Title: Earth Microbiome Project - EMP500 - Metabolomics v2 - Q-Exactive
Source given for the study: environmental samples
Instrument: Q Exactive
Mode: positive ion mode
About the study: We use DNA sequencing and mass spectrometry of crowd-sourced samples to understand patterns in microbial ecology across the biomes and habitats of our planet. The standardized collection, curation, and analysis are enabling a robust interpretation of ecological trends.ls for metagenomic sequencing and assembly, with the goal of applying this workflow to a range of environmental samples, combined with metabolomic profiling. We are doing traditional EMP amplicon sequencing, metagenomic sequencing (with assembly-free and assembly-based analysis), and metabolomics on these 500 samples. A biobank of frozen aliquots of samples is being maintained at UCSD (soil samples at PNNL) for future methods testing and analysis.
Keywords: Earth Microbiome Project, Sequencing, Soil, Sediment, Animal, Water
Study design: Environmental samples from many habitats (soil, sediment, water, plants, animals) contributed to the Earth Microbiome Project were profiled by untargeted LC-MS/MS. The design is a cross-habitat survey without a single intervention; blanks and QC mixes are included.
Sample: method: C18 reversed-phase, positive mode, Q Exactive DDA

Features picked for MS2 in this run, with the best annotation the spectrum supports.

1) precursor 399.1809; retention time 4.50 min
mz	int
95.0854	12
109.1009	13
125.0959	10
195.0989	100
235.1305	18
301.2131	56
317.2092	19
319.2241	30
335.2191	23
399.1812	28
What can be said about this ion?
C18H32NaO6S+; most likely C18H32O6S as [M+Na]+. No structure assigned. Estimated probability 0.91.
Peak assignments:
  m/z 95.0854 C7H11+
  m/z 109.1009 C8H13+
  m/z 125.0959 C8H13O+
  m/z 195.0989 C9H16NaO3+
  m/z 235.1305 C12H20NaO3+
  m/z 301.2131 C18H30NaO2+ (H2O4S lost)
  m/z 317.2092 C18H30NaO3+ (H2O3S lost)
  m/z 319.2241 C18H32NaO3+ (SO3 lost)
  m/z 335.2191 C18H32NaO4+ (O2S lost)
  m/z 399.1812 C18H32NaO6S+ (precursor)

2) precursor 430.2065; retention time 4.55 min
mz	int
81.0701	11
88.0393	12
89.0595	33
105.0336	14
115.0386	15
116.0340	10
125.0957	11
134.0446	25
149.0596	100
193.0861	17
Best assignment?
Ion formula C20H32NO9+; adduct and structure open. Estimated probability 0.94.
Peak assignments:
  m/z 81.0701 C6H9+
  m/z 89.0595 C4H9O2+
  m/z 105.0336 C7H5O+
  m/z 115.0386 C5H7O3+
  m/z 125.0957 C8H13O+
  m/z 149.0596 C9H9O2+
  m/z 193.0861 C11H13O3+

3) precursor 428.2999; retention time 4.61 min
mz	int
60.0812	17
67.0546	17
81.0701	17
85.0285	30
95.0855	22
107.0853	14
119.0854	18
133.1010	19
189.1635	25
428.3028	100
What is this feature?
Fragments are those of a acylcarnitine. Mass fits CAR 16:2;O2, C23H41NO6, as [M+H]+.
Peak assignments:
  m/z 60.0812 C3H10N+
  m/z 67.0546 C5H7+
  m/z 81.0701 C6H9+
  m/z 85.0285 C4H5O2+
  m/z 95.0855 C7H11+
  m/z 107.0853 C8H11+
  m/z 119.0854 C9H11+
  m/z 133.1010 C10H13+
  m/z 189.1635 C14H21+
  m/z 428.3028 C23H42NO6+ (precursor)

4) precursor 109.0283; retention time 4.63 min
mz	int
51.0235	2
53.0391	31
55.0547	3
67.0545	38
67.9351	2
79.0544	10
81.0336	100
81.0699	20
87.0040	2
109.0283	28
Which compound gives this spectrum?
Ion formula C6H5O2+; adduct and structure open. Estimated probability 1.00.
Chance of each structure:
  1,4-benzoquinone, O=C1C=CC(=O)C=C1 as [M+H]+: 0.27
  5-Hydroxymethyl-2-furancarboxaldehyde, O=Cc1ccc(CO)o1 as [M+H-H2O]+: 0.10
  1,2-Benzoquinone, O=C1C=CC=CC1=O as [M+H]+: 0.06
  not listed: 0.57
Peak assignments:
  m/z 53.0391 C4H5+ (C2O2 lost)
  m/z 81.0336 C5H5O+ (CO lost)
  m/z 109.0283 C6H5O2+ (precursor)

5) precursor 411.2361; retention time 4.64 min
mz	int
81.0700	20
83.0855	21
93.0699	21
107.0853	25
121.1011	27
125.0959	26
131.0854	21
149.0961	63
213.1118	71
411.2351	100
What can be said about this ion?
Ion formula C22H35O7+; adduct and structure open. This ion alone may not settle the call. Estimated probability 0.96.
Peak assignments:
  m/z 81.0700 C6H9+
  m/z 83.0855 C6H11+
  m/z 93.0699 C7H9+
  m/z 107.0853 C8H11+
  m/z 121.1011 C9H13+
  m/z 125.0959 C8H13O+
  m/z 131.0854 C10H11+
  m/z 149.0961 C10H13O+
  m/z 213.1118 C11H17O4+
  m/z 411.2351 C22H35O7+ (precursor)

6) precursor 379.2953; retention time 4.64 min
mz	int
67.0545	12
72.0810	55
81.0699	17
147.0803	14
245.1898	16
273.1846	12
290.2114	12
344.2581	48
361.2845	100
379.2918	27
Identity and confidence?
C22H39N2O3+; most likely C22H38N2O3 as [M+H]+. No structure assigned. Estimated probability 0.88.
Peak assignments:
  m/z 67.0545 C5H7+
  m/z 72.0810 C4H10N+
  m/z 81.0699 C6H9+
  m/z 147.0803 C10H11O+
  m/z 245.1898 C17H25O+
  m/z 290.2114 C18H28NO2+ (C4H11NO lost)
  m/z 344.2581 C22H34NO2+ (H2O + NH3 lost)
  m/z 361.2845 C22H37N2O2+ (H2O lost)
  m/z 379.2918 C22H39N2O3+ (precursor)

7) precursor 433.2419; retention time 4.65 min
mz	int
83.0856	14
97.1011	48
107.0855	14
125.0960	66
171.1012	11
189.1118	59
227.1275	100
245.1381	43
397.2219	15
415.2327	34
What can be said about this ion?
Tentative composition C21H37O9+.
Peak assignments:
  m/z 83.0856 C6H11+
  m/z 97.1011 C7H13+
  m/z 107.0855 C8H11+
  m/z 125.0960 C8H13O+
  m/z 171.1012 C9H15O3+
  m/z 189.1118 C9H17O4+
  m/z 227.1275 C12H19O4+
  m/z 245.1381 C12H21O5+
  m/z 397.2219 C21H33O7+ (2 H2O lost)
  m/z 415.2327 C21H35O8+ (H2O lost)

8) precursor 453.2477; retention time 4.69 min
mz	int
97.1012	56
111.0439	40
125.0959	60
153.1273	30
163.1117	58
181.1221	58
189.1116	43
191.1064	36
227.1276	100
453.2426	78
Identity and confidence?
No annotation.

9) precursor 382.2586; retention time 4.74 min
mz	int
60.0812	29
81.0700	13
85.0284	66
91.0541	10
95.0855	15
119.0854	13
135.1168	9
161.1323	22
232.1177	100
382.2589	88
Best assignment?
Lipid: CAR 14:3;O (C21H35NO5, [M+H]+).
Peak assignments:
  m/z 60.0812 C3H10N+
  m/z 81.0700 C6H9+
  m/z 85.0284 C4H5O2+
  m/z 91.0541 C7H7+
  m/z 95.0855 C7H11+
  m/z 119.0854 C9H11+
  m/z 135.1168 C10H15+
  m/z 161.1323 C12H17+
  m/z 232.1177 C10H18NO5+
  m/z 382.2589 C21H36NO5+ (precursor)

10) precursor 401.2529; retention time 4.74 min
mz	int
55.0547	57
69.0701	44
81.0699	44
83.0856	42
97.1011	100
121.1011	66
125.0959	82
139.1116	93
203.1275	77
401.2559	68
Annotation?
Unassigned.

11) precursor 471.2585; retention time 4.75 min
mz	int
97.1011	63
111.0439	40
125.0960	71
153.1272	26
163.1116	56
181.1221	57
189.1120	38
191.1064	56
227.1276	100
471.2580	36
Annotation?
Tentative composition C24H39O9+. Estimated probability 0.88.
Peak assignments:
  m/z 97.1011 C7H13+
  m/z 111.0439 C6H7O2+
  m/z 125.0960 C8H13O+
  m/z 153.1272 C10H17O+
  m/z 163.1116 C11H15O+
  m/z 181.1221 C11H17O2+
  m/z 189.1120 C9H17O4+
  m/z 191.1064 C12H15O2+
  m/z 227.1276 C12H19O4+
  m/z 471.2580 C24H39O9+ (precursor)

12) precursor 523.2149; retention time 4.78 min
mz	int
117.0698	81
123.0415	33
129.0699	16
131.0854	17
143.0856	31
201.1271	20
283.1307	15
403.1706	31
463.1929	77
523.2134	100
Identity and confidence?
C24H36NaO11+; most likely C24H36O11 as [M+Na]+. No structure assigned. Estimated probability 0.95.
Peak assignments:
  m/z 117.0698 C9H9+
  m/z 123.0415 C5H8NaO2+
  m/z 129.0699 C10H9+
  m/z 131.0854 C10H11+
  m/z 143.0856 C11H11+
  m/z 201.1271 C14H17O+
  m/z 283.1307 C16H20NaO3+
  m/z 463.1929 C22H32NaO9+ (C2H4O2 lost)
  m/z 523.2134 C24H36NaO11+ (precursor)

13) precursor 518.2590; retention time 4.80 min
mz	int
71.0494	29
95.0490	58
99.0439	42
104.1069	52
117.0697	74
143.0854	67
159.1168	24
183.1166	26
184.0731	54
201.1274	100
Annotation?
Level 4: C24H40NO11+.
Peak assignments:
  m/z 71.0494 C4H7O+
  m/z 95.0490 C6H7O+
  m/z 99.0439 C5H7O2+
  m/z 117.0697 C9H9+
  m/z 143.0854 C11H11+
  m/z 159.1168 C12H15+
  m/z 183.1166 C14H15+
  m/z 184.0731 C9H12O4+•
  m/z 201.1274 C14H17O+

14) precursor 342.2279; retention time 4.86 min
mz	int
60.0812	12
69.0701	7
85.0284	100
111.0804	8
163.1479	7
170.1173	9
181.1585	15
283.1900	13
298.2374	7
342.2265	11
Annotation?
Level 3: CAR 11:2;O | C18H31NO5 | [M+H]+.
Peak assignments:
  m/z 60.0812 C3H10N+
  m/z 69.0701 C5H9+
  m/z 85.0284 C4H5O2+
  m/z 111.0804 C7H11O+
  m/z 163.1479 C12H19+
  m/z 170.1173 C9H16NO2+
  m/z 181.1585 C12H21O+
  m/z 283.1900 C16H27O4+ (C2H5NO lost)
  m/z 298.2374 C17H32NO3+ (CO2 lost)
  m/z 342.2265 C18H32NO5+ (precursor)

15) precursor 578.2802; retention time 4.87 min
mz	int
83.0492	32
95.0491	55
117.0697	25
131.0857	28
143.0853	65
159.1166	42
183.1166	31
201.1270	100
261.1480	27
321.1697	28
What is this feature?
C26H44NO13+; most likely C26H40O13 as [M+NH4]+. No structure assigned. Estimated probability 0.86.
Peak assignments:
  m/z 83.0492 C5H7O+
  m/z 95.0491 C6H7O+
  m/z 117.0697 C9H9+
  m/z 131.0857 C10H11+
  m/z 143.0853 C11H11+
  m/z 159.1166 C12H15+
  m/z 183.1166 C14H15+
  m/z 201.1270 C14H17O+
  m/z 261.1480 C16H21O3+
  m/z 321.1697 C18H25O5+

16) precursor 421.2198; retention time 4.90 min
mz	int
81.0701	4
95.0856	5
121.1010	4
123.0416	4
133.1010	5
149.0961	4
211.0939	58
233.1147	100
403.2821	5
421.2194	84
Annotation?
C21H34NaO7+; most likely C21H34O7 as [M+Na]+. No structure assigned. Estimated probability 0.95.
Peak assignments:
  m/z 81.0701 C6H9+
  m/z 95.0856 C7H11+
  m/z 123.0416 C5H8NaO2+
  m/z 133.1010 C10H13+
  m/z 149.0961 C10H13O+
  m/z 211.0939 C9H16NaO4+
  m/z 233.1147 C12H18NaO3+
  m/z 421.2194 C21H34NaO7+ (precursor)

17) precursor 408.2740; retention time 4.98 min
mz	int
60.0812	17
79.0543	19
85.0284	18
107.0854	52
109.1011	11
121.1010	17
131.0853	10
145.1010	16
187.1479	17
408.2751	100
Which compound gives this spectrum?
Ion formula C23H38NO5+; adduct and structure open. Estimated probability 0.99.
Peak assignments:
  m/z 60.0812 C3H10N+
  m/z 79.0543 C6H7+
  m/z 85.0284 C4H5O2+
  m/z 107.0854 C8H11+
  m/z 109.1011 C8H13+
  m/z 121.1010 C9H13+
  m/z 131.0853 C10H11+
  m/z 145.1010 C11H13+
  m/z 187.1479 C14H19+
  m/z 408.2751 C23H38NO5+ (precursor)

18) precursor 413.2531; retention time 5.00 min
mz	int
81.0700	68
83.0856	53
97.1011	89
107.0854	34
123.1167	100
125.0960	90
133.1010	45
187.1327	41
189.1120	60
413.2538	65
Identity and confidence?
Tentative composition C22H37O7+. Estimated probability 0.56.
Peak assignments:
  m/z 81.0700 C6H9+
  m/z 83.0856 C6H11+
  m/z 97.1011 C7H13+
  m/z 107.0854 C8H11+
  m/z 123.1167 C9H15+
  m/z 125.0960 C8H13O+
  m/z 133.1010 C10H13+
  m/z 187.1327 C10H19O3+
  m/z 189.1120 C9H17O4+
  m/z 413.2538 C22H37O7+ (precursor)

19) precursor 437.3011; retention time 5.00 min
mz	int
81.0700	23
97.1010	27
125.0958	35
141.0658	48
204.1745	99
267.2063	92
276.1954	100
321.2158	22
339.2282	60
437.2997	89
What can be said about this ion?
Tentative composition C24H41N2O5+. Estimated probability 0.64.
Peak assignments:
  m/z 81.0700 C6H9+
  m/z 97.1010 C7H13+
  m/z 125.0958 C8H13O+
  m/z 141.0658 C6H9N2O2+
  m/z 204.1745 C14H22N+
  m/z 267.2063 C15H27N2O2+
  m/z 276.1954 C17H26NO2+
  m/z 339.2282 C18H31N2O4+ (C6H10O lost)
  m/z 437.2997 C24H41N2O5+ (precursor)

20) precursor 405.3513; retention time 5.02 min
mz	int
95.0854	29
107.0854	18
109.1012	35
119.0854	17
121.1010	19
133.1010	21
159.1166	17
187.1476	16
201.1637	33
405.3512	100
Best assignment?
Ion formula C30H45+; adduct and structure open. Estimated probability 0.98.
Peak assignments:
  m/z 95.0854 C7H11+
  m/z 107.0854 C8H11+
  m/z 109.1012 C8H13+
  m/z 119.0854 C9H11+
  m/z 121.1010 C9H13+
  m/z 133.1010 C10H13+
  m/z 159.1166 C12H15+
  m/z 187.1476 C14H19+
  m/z 201.1637 C15H21+
  m/z 405.3512 C30H45+ (precursor)

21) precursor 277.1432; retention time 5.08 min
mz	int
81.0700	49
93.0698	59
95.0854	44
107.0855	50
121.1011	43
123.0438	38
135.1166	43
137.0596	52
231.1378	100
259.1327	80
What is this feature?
Ion formula C16H21O4+; adduct and structure open. Estimated probability 0.99.
Chance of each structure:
  CC1=C(C)C(=O)C(CCC2(C)CCC(=O)O2)=C(C)C1=O as [M+H]+: 0.11
  CC(=CCC1=C(C)C(=O)C(C)=C(C)C1=O)CCC(=O)O as [M+H]+: 0.07
  Tocopheronic acid, CC1=C(C)C(=O)C(CCC(C)(O)CCC(=O)O)=C(C)C1=O as [M+H-H2O]+: 0.06
  not listed: 0.76
Peak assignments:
  m/z 81.0700 C6H9+
  m/z 93.0698 C7H9+
  m/z 95.0854 C7H11+
  m/z 107.0855 C8H11+
  m/z 121.1011 C9H13+
  m/z 123.0438 C7H7O2+
  m/z 135.1166 C10H15+
  m/z 137.0596 C8H9O2+
  m/z 231.1378 C15H19O2+ (CH2O2 lost)
  m/z 259.1327 C16H19O3+ (H2O lost)

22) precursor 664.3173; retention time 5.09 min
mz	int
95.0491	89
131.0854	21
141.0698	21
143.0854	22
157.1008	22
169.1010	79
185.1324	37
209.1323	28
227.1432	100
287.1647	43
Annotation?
C30H50NO15+; most likely C30H46O15 as [M+NH4]+. No structure assigned. Estimated probability 0.92.
Peak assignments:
  m/z 95.0491 C6H7O+
  m/z 131.0854 C10H11+
  m/z 141.0698 C11H9+
  m/z 143.0854 C11H11+
  m/z 157.1008 C12H13+
  m/z 169.1010 C13H13+
  m/z 185.1324 C14H17+
  m/z 209.1323 C16H17+
  m/z 227.1432 C16H19O+
  m/z 287.1647 C18H23O3+

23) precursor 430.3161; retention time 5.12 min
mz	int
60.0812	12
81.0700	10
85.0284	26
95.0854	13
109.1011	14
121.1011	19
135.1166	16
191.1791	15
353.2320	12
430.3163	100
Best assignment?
Level 3: CAR 16:1;O2 | C23H43NO6 | [M+H]+.
Peak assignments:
  m/z 60.0812 C3H10N+
  m/z 81.0700 C6H9+
  m/z 85.0284 C4H5O2+
  m/z 95.0854 C7H11+
  m/z 109.1011 C8H13+
  m/z 121.1011 C9H13+
  m/z 135.1166 C10H15+
  m/z 191.1791 C14H23+
  m/z 353.2320 C20H33O5+ (C3H11NO lost)
  m/z 430.3163 C23H44NO6+ (precursor)

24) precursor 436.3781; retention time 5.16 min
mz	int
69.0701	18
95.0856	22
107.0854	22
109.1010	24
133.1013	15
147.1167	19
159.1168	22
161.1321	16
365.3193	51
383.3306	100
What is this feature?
Ion formula C27H50NO3+; adduct and structure open. Class: Steroids and steroid derivatives. Estimated probability 1.00.
Chance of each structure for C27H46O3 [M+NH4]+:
  CC(C)=CCCC(C)C1CCC2C3C(O)CC4CC(O)CCC4(C)C3CC(O)C12C: 0.16
  not listed: 0.84
Peak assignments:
  m/z 69.0701 C5H9+
  m/z 95.0856 C7H11+
  m/z 107.0854 C8H11+
  m/z 109.1010 C8H13+
  m/z 133.1013 C10H13+
  m/z 147.1167 C11H15+
  m/z 159.1168 C12H15+
  m/z 161.1321 C12H17+
  m/z 365.3193 C27H41+ (H9NO3 lost)
  m/z 383.3306 C27H43O+ (2 H2O + NH3 lost)

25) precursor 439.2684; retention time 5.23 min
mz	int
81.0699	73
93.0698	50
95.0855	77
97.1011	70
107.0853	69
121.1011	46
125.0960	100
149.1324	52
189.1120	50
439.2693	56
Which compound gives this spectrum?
Ion formula C24H39O7+; adduct and structure open. This ion alone may not settle the call. Estimated probability 0.91.
Peak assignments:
  m/z 81.0699 C6H9+
  m/z 93.0698 C7H9+
  m/z 95.0855 C7H11+
  m/z 97.1011 C7H13+
  m/z 107.0853 C8H11+
  m/z 121.1011 C9H13+
  m/z 125.0960 C8H13O+
  m/z 149.1324 C11H17+
  m/z 189.1120 C9H17O4+
  m/z 439.2693 C24H39O7+ (precursor)

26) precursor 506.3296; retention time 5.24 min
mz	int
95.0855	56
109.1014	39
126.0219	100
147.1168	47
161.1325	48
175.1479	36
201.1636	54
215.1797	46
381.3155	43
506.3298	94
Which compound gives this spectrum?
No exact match. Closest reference: Taurochenodeoxycholic acid, CC(CCC(=O)NCCS(=O)(=O)O)C1CCC2C3C(O)CC4CC(O)CCC4(C)C3CCC12C ([M+H-2H2O]+ 464.2829), shifted by +42.0470 (+C3H6). That gives C29H48NO4S+. The link is tentative.
Peak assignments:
  m/z 95.0855 C7H11+
  m/z 109.1014 C8H13+
  m/z 126.0219 C2H8NO3S+
  m/z 147.1168 C11H15+
  m/z 161.1325 C12H17+
  m/z 175.1479 C13H19+
  m/z 201.1636 C15H21+
  m/z 215.1797 C16H23+
  m/z 506.3298 C29H48NO4S+ (precursor)

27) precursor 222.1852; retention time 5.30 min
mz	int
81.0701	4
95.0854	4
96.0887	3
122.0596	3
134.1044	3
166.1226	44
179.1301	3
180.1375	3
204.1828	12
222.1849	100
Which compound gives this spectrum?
Ion formula C14H24NO+; adduct and structure open. Estimated probability 0.95.
Peak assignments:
  m/z 81.0701 C6H9+
  m/z 95.0854 C7H11+
  m/z 122.0596 C7H8NO+
  m/z 166.1226 C10H16NO+ (C4H8 lost)
  m/z 180.1375 C11H18NO+ (C3H6 lost)
  m/z 222.1849 C14H24NO+ (precursor)

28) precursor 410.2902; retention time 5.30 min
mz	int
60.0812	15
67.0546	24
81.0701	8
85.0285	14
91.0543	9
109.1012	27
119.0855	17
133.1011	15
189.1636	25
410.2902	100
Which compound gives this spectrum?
Lipid: CAR 16:3;O (C23H39NO5, [M+H]+).
Peak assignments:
  m/z 60.0812 C3H10N+
  m/z 67.0546 C5H7+
  m/z 81.0701 C6H9+
  m/z 85.0285 C4H5O2+
  m/z 91.0543 C7H7+
  m/z 109.1012 C8H13+
  m/z 119.0855 C9H11+
  m/z 133.1011 C10H13+
  m/z 189.1636 C14H21+
  m/z 410.2902 C23H40NO5+ (precursor)

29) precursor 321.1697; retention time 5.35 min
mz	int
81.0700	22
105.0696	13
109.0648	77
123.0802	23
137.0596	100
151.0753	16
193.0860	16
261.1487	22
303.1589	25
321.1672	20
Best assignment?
Ion formula C18H25O5+; adduct and structure open. Estimated probability 0.99.
Peak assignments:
  m/z 81.0700 C6H9+
  m/z 105.0696 C8H9+
  m/z 109.0648 C7H9O+
  m/z 123.0802 C8H11O+
  m/z 137.0596 C8H9O2+
  m/z 151.0753 C9H11O2+
  m/z 193.0860 C11H13O3+
  m/z 261.1487 C16H21O3+ (C2H4O2 lost)
  m/z 303.1589 C18H23O4+ (H2O lost)
  m/z 321.1672 C18H25O5+ (precursor)

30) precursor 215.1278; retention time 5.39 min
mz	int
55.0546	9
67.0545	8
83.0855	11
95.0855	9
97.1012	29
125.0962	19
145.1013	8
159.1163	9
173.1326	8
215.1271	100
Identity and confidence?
Ion formula C11H19O4+; adduct and structure open. Estimated probability 1.00.
Chance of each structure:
  Ethylene azelate, O=C1CCCCCCCC(=O)OCCO1 as [M+H]+: 0.16
  9-(2-hydroxyethoxy)-9-oxononanoic acid, O=C(O)CCCCCCCC(=O)OCCO as [M+H-H2O]+ (in silico): 0.08
  not listed: 0.76
Peak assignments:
  m/z 55.0546 C4H7+
  m/z 67.0545 C5H7+
  m/z 83.0855 C6H11+
  m/z 95.0855 C7H11+
  m/z 97.1012 C7H13+
  m/z 125.0962 C8H13O+ (C3H6O3 lost)
  m/z 215.1271 C11H19O4+ (precursor)

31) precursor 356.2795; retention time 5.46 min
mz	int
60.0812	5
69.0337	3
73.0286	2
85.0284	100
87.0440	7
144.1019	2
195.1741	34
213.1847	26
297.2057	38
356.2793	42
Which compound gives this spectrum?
[M+H]+ of CAR 13:1, C20H37NO4 (rule-based lipid annotation).
Peak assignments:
  m/z 60.0812 C3H10N+
  m/z 85.0284 C4H5O2+
  m/z 87.0440 C4H7O2+
  m/z 195.1741 C13H23O+
  m/z 213.1847 C13H25O2+
  m/z 297.2057 C17H29O4+ (C3H9N lost)
  m/z 356.2793 C20H38NO4+ (precursor)

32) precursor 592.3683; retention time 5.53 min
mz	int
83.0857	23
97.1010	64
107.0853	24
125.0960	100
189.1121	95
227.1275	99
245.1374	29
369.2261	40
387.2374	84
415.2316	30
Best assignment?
C29H54NO11+; most likely C29H50O11 as [M+NH4]+. No structure assigned. Estimated probability 0.99.
Peak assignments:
  m/z 83.0857 C6H11+
  m/z 97.1010 C7H13+
  m/z 107.0853 C8H11+
  m/z 125.0960 C8H13O+
  m/z 189.1121 C9H17O4+
  m/z 227.1275 C12H19O4+
  m/z 245.1374 C12H21O5+
  m/z 369.2261 C20H33O6+
  m/z 387.2374 C20H35O7+
  m/z 415.2316 C21H35O8+

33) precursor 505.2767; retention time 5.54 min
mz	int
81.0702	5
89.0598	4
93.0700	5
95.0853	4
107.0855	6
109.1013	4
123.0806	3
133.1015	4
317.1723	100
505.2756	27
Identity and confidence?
C26H42NaO8+; most likely C26H42O8 as [M+Na]+. No structure assigned. Estimated probability 0.91.
Peak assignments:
  m/z 81.0702 C6H9+
  m/z 89.0598 C4H9O2+
  m/z 93.0700 C7H9+
  m/z 95.0853 C7H11+
  m/z 107.0855 C8H11+
  m/z 109.1013 C8H13+
  m/z 317.1723 C17H26NaO4+
  m/z 505.2756 C26H42NaO8+ (precursor)

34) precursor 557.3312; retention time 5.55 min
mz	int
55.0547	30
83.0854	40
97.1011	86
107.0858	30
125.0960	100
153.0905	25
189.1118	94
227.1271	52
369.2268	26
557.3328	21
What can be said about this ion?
Ion formula C29H49O10+; adduct and structure open. Estimated probability 0.91.
Peak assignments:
  m/z 55.0547 C4H7+
  m/z 83.0854 C6H11+
  m/z 97.1011 C7H13+
  m/z 107.0858 C8H11+
  m/z 125.0960 C8H13O+
  m/z 153.0905 C9H13O2+
  m/z 189.1118 C9H17O4+
  m/z 227.1271 C12H19O4+
  m/z 369.2268 C20H33O6+
  m/z 557.3328 C29H49O10+ (precursor)

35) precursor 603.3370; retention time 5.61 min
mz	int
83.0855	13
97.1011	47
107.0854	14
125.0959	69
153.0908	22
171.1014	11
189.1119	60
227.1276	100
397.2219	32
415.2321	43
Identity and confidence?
Ion formula C30H51O12+; adduct and structure open. Estimated probability 0.97.
Peak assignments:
  m/z 83.0855 C6H11+
  m/z 97.1011 C7H13+
  m/z 107.0854 C8H11+
  m/z 125.0959 C8H13O+
  m/z 153.0908 C9H13O2+
  m/z 171.1014 C9H15O3+
  m/z 189.1119 C9H17O4+
  m/z 227.1276 C12H19O4+
  m/z 397.2219 C21H33O7+
  m/z 415.2321 C21H35O8+

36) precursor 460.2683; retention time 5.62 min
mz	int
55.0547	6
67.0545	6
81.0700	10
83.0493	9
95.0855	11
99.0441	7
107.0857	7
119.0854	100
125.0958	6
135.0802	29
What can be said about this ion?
Unassigned.

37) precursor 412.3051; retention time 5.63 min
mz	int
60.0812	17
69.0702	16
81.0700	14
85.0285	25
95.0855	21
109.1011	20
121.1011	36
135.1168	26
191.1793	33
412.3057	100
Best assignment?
acylcarnitine; CAR 16:2;O; C23H41NO5; [M+H]+.
Peak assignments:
  m/z 60.0812 C3H10N+
  m/z 69.0702 C5H9+
  m/z 81.0700 C6H9+
  m/z 85.0285 C4H5O2+
  m/z 95.0855 C7H11+
  m/z 109.1011 C8H13+
  m/z 121.1011 C9H13+
  m/z 135.1168 C10H15+
  m/z 191.1793 C14H23+
  m/z 412.3057 C23H42NO5+ (precursor)

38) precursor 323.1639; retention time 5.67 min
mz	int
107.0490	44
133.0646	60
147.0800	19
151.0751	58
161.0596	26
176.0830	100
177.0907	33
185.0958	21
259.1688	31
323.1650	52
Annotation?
Level 4: C21H23O3+.
Peak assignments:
  m/z 107.0490 C7H7O+
  m/z 133.0646 C9H9O+
  m/z 147.0800 C10H11O+
  m/z 151.0751 C9H11O2+
  m/z 161.0596 C10H9O2+
  m/z 176.0830 C11H12O2+•
  m/z 177.0907 C11H13O2+
  m/z 185.0958 C13H13O+
  m/z 323.1650 C21H23O3+ (precursor)
